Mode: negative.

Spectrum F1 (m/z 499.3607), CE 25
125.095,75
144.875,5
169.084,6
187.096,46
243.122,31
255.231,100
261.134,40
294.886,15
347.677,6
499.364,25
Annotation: The ion is C28H51O7-. Class: Glycerolipids. Confidence 1.00. Retention time: 2.0 min.
Assigned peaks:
499.364 C28H51O7- precursor
255.231 C16H31O2-
243.122 C12H19O5-
187.096 C9H15O4-
125.095 C8H13O-

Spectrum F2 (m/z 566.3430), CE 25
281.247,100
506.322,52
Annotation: Ion C27H53NO9P-, likely [M+HCOO]- of C26H52NO7P; structure open. Class: Glycerophospholipids. Confidence 1.00. Retention time: 2.1 min.
Assigned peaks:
506.322 C25H49NO7P-
281.247 C18H33O2-

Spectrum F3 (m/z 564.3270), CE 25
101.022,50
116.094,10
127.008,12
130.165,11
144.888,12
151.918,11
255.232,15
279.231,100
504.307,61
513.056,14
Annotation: [M+HCOO]- of LPC 18:2, C26H50NO7P (rule-based lipid annotation). Retention time: 2.1 min.
Assigned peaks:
504.307 C25H47NO7P-
279.231 C18H31O2-

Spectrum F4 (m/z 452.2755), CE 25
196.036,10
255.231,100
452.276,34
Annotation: Fragments are those of a lysophosphatidylethanolamine. Mass fits LPE 16:0, C21H44NO7P, as [M-H]-. Retention time: 2.4 min.
Assigned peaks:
452.276 C21H43NO7P- precursor
255.231 C16H31O2-
196.036 C5H11NO5P-

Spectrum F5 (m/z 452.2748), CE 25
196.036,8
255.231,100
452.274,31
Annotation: Level 3: LPE 16:0 | C21H44NO7P | [M-H]-. The spectrum gives chain length, not branching or attachment site. Retention time: 2.1 min.
Assigned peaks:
452.274 C21H43NO7P- precursor
255.231 C16H31O2-
196.036 C5H11NO5P-

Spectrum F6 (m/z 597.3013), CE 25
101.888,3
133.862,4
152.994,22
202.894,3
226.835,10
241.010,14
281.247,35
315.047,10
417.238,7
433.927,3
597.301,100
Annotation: [M-H]- of LPI 18:1, C27H51O12P (rule-based lipid annotation). Retention time: 1.9 min.
Assigned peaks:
597.301 C27H50O12P- precursor
417.238 C21H38O6P-
315.047 C9H16O10P-
281.247 C18H33O2-
241.010 C6H10O8P-
152.994 C3H6O5P-

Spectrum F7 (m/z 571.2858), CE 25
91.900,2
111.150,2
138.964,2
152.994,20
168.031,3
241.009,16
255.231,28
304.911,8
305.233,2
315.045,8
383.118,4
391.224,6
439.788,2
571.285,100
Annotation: Fragments are those of a lysophosphatidylinositol. Mass fits LPI 16:0, C25H49O12P, as [M-H]-. Retention time: 2.0 min.
Assigned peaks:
571.285 C25H48O12P- precursor
315.045 C9H16O10P-
255.231 C16H31O2-
241.009 C6H10O8P-
152.994 C3H6O5P-

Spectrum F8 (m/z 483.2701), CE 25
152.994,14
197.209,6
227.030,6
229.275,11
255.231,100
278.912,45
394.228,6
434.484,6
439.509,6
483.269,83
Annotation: Level 3: LPG 16:0 | C22H45O9P | [M-H]-. Retention time: 1.9 min.
Assigned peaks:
483.269 C22H44O9P- precursor
255.231 C16H31O2-
227.030 C6H12O7P-
152.994 C3H6O5P-

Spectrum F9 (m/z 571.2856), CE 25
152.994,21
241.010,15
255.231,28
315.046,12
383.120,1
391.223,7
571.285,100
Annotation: Fragments are those of a lysophosphatidylinositol. Mass fits LPI 16:0, C25H49O12P, as [M-H]-. The spectrum gives chain length, not branching or attachment site. Retention time: 1.8 min.
Assigned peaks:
571.285 C25H48O12P- precursor
391.223 C19H36O6P-
315.046 C9H16O10P-
255.231 C16H31O2-
241.010 C6H10O8P-
152.994 C3H6O5P-

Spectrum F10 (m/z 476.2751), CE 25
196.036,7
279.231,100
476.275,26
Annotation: Fragments are those of a lysophosphatidylethanolamine. Mass fits LPE 18:2, C23H44NO7P, as [M-H]-. Retention time: 1.9 min.
Assigned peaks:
476.275 C23H43NO7P- precursor
279.231 C18H31O2-
196.036 C5H11NO5P-

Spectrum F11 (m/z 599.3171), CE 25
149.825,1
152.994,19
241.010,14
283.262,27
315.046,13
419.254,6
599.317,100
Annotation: Level 3: LPI 18:0 | C27H53O12P | [M-H]-. Retention time: 2.5 min.
Assigned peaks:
599.317 C27H52O12P- precursor
419.254 C21H40O6P-
315.046 C9H16O10P-
283.262 C18H35O2-
241.010 C6H10O8P-
152.994 C3H6O5P-

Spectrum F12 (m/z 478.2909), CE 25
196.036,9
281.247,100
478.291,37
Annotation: lysophosphatidylethanolamine; LPE 18:1; C23H46NO7P; [M-H]-. Retention time: 2.4 min.
Assigned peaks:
478.291 C23H45NO7P- precursor
281.247 C18H33O2-
196.036 C5H11NO5P-

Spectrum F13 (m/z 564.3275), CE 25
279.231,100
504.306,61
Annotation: [M+HCOO]- of LPC 18:2, C26H50NO7P (rule-based lipid annotation). Double-bond position and branching are not determined. Retention time: 1.9 min.
Assigned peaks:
504.306 C25H47NO7P-
279.231 C18H31O2-

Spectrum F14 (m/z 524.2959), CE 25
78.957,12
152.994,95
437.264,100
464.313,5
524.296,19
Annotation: The ion is C24H47NO9P-. Class: Glycerophospholipids. Confidence 1.00. Retention time: 2.3 min.
Assigned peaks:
524.296 C24H47NO9P- precursor
437.264 C21H42O7P-
152.994 C3H6O5P-

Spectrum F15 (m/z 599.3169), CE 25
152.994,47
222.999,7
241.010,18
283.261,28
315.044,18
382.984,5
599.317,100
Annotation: lysophosphatidylinositol; LPI 18:0; C27H53O12P; [M-H]-. Retention time: 2.1 min.
Assigned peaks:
599.317 C27H52O12P- precursor
283.261 C18H35O2-
241.010 C6H10O8P-
222.999 C6H8O7P-
152.994 C3H6O5P-

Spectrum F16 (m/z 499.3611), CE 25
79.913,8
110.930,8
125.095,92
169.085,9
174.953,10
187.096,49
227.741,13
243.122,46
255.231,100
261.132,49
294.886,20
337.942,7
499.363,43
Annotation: The ion is C28H51O7-. Class: Glycerolipids. Confidence 1.00. Retention time: 1.9 min.
Assigned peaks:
499.363 C28H51O7- precursor
261.132 C12H21O6-
255.231 C16H31O2-
243.122 C12H19O5-
187.096 C9H15O4-
169.085 C9H13O3-
125.095 C8H13O-

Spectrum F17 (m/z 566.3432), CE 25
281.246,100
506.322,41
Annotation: Fragments are those of a lysophosphatidylcholine. Mass fits LPC 18:1, C26H52NO7P, as [M+HCOO]-. Retention time: 2.0 min.
Assigned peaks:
506.322 C25H49NO7P-
281.246 C18H33O2-

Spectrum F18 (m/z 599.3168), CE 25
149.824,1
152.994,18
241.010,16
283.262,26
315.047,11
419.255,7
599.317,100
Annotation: Level 3: LPI 18:0 | C27H53O12P | [M-H]-. Retention time: 2.4 min.
Assigned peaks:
599.317 C27H52O12P- precursor
315.047 C9H16O10P-
283.262 C18H35O2-
241.010 C6H10O8P-
152.994 C3H6O5P-

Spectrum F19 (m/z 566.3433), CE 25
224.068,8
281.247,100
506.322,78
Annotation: lysophosphatidylcholine; LPC 18:1; C26H52NO7P; [M+HCOO]-. Retention time: 2.3 min.
Assigned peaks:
506.322 C25H49NO7P-
281.247 C18H33O2-
224.068 C7H15NO5P-

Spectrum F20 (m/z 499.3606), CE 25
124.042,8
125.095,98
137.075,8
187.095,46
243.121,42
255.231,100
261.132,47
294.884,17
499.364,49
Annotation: The ion is C28H51O7-. Class: Glycerolipids. Confidence 1.00. Retention time: 2.2 min.
Assigned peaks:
499.364 C28H51O7- precursor
261.132 C12H21O6-
255.231 C16H31O2-
243.121 C12H19O5-
187.095 C9H15O4-

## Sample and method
Organism: Mus musculus
MS platform: Thermo Q Exactive Plus Orbitrap
Sample: time: 16 weeks; genotype: LBP overexpression knock-in (LBP KI/KI); material: liver; method: negative mode, reversed phase C18; treatment: normal diet; chromatography: Reversed phase; ACQUITY UPLC CSH C18 (100 x 2.1mm,1.7um)
Title: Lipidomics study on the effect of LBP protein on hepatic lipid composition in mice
